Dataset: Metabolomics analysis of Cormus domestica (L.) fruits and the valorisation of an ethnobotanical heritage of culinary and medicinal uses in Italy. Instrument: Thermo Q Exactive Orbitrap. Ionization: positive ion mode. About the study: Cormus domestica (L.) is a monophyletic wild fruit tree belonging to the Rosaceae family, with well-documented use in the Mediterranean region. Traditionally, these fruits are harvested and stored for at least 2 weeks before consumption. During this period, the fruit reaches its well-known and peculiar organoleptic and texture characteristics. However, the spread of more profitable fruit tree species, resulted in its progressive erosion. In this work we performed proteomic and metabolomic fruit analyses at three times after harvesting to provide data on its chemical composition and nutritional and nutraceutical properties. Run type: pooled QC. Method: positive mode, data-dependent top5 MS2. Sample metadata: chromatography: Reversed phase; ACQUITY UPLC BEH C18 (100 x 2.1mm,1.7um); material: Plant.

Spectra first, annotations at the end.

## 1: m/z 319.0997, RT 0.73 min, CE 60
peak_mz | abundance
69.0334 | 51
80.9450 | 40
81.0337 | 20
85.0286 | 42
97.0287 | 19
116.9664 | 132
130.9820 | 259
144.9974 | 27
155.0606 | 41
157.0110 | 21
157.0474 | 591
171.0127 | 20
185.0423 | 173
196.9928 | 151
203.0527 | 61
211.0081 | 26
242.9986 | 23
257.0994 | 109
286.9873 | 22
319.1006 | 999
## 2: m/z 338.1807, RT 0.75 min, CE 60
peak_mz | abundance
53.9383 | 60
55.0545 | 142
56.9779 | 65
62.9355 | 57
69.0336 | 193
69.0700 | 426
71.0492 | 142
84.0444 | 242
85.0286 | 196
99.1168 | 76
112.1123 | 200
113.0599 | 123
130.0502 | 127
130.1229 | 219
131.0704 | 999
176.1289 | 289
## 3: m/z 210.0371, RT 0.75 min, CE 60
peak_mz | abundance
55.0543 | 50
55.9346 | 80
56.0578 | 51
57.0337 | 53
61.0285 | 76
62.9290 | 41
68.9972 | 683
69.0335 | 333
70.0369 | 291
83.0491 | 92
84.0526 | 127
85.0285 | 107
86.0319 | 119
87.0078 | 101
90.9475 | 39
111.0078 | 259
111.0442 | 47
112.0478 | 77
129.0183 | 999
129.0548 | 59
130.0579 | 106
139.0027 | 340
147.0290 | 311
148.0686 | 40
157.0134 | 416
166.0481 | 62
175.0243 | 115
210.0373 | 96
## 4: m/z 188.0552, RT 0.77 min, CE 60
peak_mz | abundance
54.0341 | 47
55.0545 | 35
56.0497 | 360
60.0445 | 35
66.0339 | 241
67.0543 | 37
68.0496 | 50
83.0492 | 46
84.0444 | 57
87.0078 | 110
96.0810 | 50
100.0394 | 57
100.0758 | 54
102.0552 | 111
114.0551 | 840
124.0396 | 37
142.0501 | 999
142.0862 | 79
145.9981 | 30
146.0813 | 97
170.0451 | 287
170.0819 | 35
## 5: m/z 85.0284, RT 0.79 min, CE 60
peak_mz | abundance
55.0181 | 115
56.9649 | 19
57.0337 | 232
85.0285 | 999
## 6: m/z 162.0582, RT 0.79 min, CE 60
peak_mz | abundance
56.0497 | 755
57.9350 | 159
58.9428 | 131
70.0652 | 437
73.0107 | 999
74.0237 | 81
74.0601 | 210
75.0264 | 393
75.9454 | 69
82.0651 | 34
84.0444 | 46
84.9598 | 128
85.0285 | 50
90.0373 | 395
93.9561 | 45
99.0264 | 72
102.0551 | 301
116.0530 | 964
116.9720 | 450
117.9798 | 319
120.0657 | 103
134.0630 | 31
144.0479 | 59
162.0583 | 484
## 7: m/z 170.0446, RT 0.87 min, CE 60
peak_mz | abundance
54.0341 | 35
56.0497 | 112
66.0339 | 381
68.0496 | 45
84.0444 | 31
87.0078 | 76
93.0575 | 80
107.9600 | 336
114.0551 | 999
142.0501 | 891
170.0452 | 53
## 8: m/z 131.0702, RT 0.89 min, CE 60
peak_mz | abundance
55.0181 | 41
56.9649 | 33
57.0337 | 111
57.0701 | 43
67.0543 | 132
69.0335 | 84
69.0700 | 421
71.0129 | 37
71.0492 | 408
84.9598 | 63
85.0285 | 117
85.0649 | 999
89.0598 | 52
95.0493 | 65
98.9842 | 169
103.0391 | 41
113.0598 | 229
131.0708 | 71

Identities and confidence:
1 (319.0997): Ion C11H20NaO9+, likely [M+Na]+ of C11H20O9; structure open.
2 (338.1807): Composition C14H28NO8+; not identified further.
3 (210.0371): Composition C7H9NNaO5+; not identified further. Class: Carboxylic acids and derivatives. Another ion of the same compound would help confirm this. Confidence 0.98.
4 (188.0552): Fragment formulas: 142.0501 C6H8NO3+, 114.0551 C5H8NO2+, 56.0497 C3H6N+. Composition C7H10NO5+; not identified further. Class: Carboxylic acids and derivatives. Confidence 1.00.
5 (85.0284): Main product ions: 57.0337 C3H5O+, 55.0181 C3H3O+. Composition C4H5O2+; not identified further. May be an in-source fragment. Confidence 0.99.
6 (162.0582): Not annotated.
7 (170.0446): Fragments: 142.0501 C6H8NO3+, 114.0551 C5H8NO2+, 87.0078 C3H3O3+, 68.0496 C4H6N+, 66.0339 C4H4N+, 56.0497 C3H6N+. Composition C7H8NO4+; not identified further. Confidence 1.00.
8 (131.0702): Fragments: 113.0598 C6H9O2+, 85.0649 C5H9O+, 85.0285 C4H5O2+, 71.0492 C4H7O+, 69.0700 C5H9+, 67.0543 C5H7+. Ion C6H11O3+, likely [M+H]+ of C6H10O3; structure open. Confidence 0.97.
Chance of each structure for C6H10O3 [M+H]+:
  Mevalolactone, CC1(O)CCOC(=O)C1, p=0.27
  3,4,5,6-Tetrahydro-4-hydroxy-6-methyl-2H-pyran-2-one, CC1CC(O)CC(=O)O1, p=0.14
  6-hydroxy-4-methyloxan-2-one, CC1CC(=O)OC(O)C1, p=0.05
  5-hydroxy-6-methyloxan-2-one, CC1OC(=O)CCC1O, p=0.03
  something else, p=0.51
